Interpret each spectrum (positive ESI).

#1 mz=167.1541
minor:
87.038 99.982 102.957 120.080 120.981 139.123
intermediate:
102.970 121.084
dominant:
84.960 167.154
Unknown. RT = 354 s

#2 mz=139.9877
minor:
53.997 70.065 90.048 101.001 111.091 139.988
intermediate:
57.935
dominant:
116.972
Unassigned. RT = 351 s

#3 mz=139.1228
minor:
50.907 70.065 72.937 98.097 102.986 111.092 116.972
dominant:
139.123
Ion formula C8H15N2+; adduct and structure open. Estimated probability 0.98. RT = 351 s.
Fragment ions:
  m/z 70.065 C4H8N+ loss of C4H7N
  m/z 98.097 C6H12N+ loss of C2H3N
  m/z 111.092 C6H11N2+ loss of C2H4
  m/z 139.123 C8H15N2+ (precursor)

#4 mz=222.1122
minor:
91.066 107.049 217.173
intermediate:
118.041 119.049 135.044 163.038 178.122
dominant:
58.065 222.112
Ion formula C12H16NO3+; adduct and structure open. Estimated probability 1.00. RT = 344 s.
Fragment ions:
  m/z 58.065 C3H8N+
  m/z 107.049 C7H7O+
  m/z 118.041 C8H6O+•
  m/z 119.049 C8H7O+
  m/z 135.044 C8H7O2+ loss of C4H9NO
  m/z 163.038 C9H7O3+ loss of C3H9N
  m/z 178.122 C11H16NO+ loss of CO2
  m/z 222.112 C12H16NO3+ (precursor)

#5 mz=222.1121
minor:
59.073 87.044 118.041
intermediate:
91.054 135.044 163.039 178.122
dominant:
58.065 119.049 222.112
Ion formula C12H16NO3+; adduct and structure open. Estimated probability 1.00. RT = 348 s.
Fragment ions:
  m/z 58.065 C3H8N+
  m/z 87.044 C4H7O2+
  m/z 91.054 C7H7+
  m/z 118.041 C8H6O+•
  m/z 119.049 C8H7O+
  m/z 135.044 C8H7O2+ loss of C4H9NO
  m/z 163.039 C9H7O3+ loss of C3H9N
  m/z 178.122 C11H16NO+ loss of CO2
  m/z 222.112 C12H16NO3+ (precursor)

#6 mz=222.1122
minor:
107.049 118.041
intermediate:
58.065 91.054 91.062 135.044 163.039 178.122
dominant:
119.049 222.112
Ion formula C12H16NO3+; adduct and structure open. Estimated probability 1.00. RT = 352 s.
Fragment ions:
  m/z 58.065 C3H8N+
  m/z 91.054 C7H7+
  m/z 107.049 C7H7O+
  m/z 118.041 C8H6O+•
  m/z 119.049 C8H7O+
  m/z 135.044 C8H7O2+ loss of C4H9NO
  m/z 163.039 C9H7O3+ loss of C3H9N
  m/z 178.122 C11H16NO+ loss of CO2
  m/z 222.112 C12H16NO3+ (precursor)

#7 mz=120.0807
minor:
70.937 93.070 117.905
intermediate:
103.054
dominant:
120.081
Ion formula C8H10N+; adduct and structure open. Estimated probability 1.00. RT = 353 s.
Fragment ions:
  m/z 93.070 C7H9+ loss of HCN
  m/z 103.054 C8H7+ loss of NH3
  m/z 120.081 C8H10N+ (precursor)

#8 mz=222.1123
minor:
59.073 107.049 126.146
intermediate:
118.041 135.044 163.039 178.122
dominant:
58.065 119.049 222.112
Ion formula C12H16NO3+; adduct and structure open. Estimated probability 1.00. RT = 341 s.
Fragment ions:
  m/z 58.065 C3H8N+
  m/z 107.049 C7H7O+
  m/z 118.041 C8H6O+•
  m/z 119.049 C8H7O+
  m/z 135.044 C8H7O2+ loss of C4H9NO
  m/z 163.039 C9H7O3+ loss of C3H9N
  m/z 178.122 C11H16NO+ loss of CO2
  m/z 222.112 C12H16NO3+ (precursor)

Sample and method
Organism: Mus musculus
Instrument: Q Exactive
Genotype: wild type
Extract: 70% methanol
Material: feces
Title: BAAT knockout mouse metabolome
MassIVE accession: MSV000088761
